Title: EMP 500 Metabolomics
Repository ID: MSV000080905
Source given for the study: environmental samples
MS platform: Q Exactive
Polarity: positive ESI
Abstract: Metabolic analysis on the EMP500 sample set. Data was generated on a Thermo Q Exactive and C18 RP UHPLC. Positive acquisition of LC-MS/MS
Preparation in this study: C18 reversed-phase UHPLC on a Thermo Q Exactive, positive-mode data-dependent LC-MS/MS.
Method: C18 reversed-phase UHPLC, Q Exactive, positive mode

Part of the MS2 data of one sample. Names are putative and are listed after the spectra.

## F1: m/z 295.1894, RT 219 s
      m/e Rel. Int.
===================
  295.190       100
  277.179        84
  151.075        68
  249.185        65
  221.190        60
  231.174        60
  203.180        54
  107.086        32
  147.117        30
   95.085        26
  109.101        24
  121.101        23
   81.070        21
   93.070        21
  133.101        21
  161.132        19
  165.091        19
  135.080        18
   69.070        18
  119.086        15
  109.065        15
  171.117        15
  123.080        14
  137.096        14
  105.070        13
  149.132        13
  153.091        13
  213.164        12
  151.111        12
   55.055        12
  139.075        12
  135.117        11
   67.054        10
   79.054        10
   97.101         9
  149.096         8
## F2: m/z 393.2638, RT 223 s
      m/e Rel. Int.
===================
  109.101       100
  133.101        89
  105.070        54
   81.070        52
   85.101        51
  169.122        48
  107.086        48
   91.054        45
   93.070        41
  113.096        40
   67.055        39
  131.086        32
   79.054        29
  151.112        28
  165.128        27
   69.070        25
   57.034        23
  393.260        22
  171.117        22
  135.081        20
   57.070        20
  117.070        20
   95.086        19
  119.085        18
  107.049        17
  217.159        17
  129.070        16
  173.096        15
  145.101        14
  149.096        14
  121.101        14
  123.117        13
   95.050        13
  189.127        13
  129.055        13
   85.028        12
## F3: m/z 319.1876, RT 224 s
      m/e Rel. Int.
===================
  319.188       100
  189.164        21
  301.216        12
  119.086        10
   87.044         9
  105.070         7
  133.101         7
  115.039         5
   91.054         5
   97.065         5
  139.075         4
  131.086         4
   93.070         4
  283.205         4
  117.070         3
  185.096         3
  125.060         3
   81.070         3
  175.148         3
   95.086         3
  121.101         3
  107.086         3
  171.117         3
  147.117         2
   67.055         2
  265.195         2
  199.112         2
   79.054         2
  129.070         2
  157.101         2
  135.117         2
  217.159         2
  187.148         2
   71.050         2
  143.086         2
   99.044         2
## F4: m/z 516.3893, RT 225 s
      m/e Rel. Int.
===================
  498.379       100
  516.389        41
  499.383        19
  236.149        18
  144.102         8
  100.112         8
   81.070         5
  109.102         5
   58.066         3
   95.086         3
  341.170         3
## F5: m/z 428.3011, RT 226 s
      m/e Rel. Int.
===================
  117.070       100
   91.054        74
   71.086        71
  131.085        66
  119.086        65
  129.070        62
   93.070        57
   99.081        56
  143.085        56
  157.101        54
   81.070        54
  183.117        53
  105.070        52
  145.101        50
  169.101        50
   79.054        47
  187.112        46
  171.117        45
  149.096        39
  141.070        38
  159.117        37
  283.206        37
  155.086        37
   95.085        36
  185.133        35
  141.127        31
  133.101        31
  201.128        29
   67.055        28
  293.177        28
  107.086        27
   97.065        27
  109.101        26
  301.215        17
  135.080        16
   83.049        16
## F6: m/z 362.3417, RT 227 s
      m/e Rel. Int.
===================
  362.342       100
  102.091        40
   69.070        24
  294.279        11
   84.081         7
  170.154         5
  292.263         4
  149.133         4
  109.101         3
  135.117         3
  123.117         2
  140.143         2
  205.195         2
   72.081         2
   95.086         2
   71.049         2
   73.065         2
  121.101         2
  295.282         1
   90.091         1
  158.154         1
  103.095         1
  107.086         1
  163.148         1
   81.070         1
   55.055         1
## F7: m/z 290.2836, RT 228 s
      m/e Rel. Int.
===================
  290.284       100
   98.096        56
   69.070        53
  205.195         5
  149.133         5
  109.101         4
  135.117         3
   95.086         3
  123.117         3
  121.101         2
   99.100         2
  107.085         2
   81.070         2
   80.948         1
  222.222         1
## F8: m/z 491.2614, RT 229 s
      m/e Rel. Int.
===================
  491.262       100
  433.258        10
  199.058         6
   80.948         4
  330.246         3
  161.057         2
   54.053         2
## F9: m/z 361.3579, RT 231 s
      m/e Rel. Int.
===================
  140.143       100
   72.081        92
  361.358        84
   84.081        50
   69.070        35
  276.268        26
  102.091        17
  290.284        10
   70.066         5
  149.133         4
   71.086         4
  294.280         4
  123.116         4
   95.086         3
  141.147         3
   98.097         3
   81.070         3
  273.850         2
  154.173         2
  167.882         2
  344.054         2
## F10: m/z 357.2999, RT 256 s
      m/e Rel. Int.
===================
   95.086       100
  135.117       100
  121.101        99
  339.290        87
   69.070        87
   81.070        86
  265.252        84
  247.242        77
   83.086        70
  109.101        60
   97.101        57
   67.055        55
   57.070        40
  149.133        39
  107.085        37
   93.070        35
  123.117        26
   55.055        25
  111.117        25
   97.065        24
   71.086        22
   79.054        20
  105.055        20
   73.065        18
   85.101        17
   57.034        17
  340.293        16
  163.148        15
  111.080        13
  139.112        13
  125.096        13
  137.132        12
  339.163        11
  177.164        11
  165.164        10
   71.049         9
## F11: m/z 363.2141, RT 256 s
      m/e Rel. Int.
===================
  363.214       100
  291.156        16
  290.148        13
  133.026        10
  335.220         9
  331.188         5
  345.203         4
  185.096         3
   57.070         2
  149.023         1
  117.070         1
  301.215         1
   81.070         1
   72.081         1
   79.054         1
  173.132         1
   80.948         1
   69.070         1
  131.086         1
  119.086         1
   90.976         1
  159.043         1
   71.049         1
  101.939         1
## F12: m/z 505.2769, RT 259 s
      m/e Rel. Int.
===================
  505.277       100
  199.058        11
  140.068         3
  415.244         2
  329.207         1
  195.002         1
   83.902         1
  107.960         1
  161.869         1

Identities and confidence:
F1 (295.1894): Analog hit: FA 18:2;O3 | [M+H-2H2O]+ | delta +1.9793 | +O -CH2. That gives C17H27O4+. Treat the relationship as a lead only.
F2 (393.2638): Fragments: 169.122 C10H17O2+, 133.101 C10H13+, 109.101 C8H13+, 105.070 C8H9+, 85.101 C6H13+, 81.070 C6H9+. Ion formula C23H37O5+; adduct and structure open.
F3 (319.1876): Ion formula C17H28NaO4+; adduct and structure open. This ion alone may not settle the call.
F4 (516.3893): Tentative composition C28H54NO7+. Possibly formed in the source.
F5 (428.3011): Likely formula C23H38O6 ([M+NH4]+, ion C23H42NO6+).
F6 (362.3417): Likely formula C24H43NO ([M+H]+, ion C24H44NO+).
F7 (290.2836): Ion formula C20H36N+; adduct and structure open.
F8 (491.2614): Ion formula C25H40NaO8+; adduct and structure open.
F9 (361.3579): Peaks explained: 140.143 C9H18N+, 84.081 C5H10N+, 72.081 C4H10N+. Likely formula C24H44N2 ([M+H]+, ion C24H45N2+).
F10 (357.2999): MG 18:1, C21H40O4, [M+H]+ (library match). Belongs to monoacylglycerol.
F11 (363.2141): Likely formula C19H32O5 ([M+Na]+, ion C19H32NaO5+).
F12 (505.2769): Likely formula C26H42O8 ([M+Na]+, ion C26H42NaO8+).
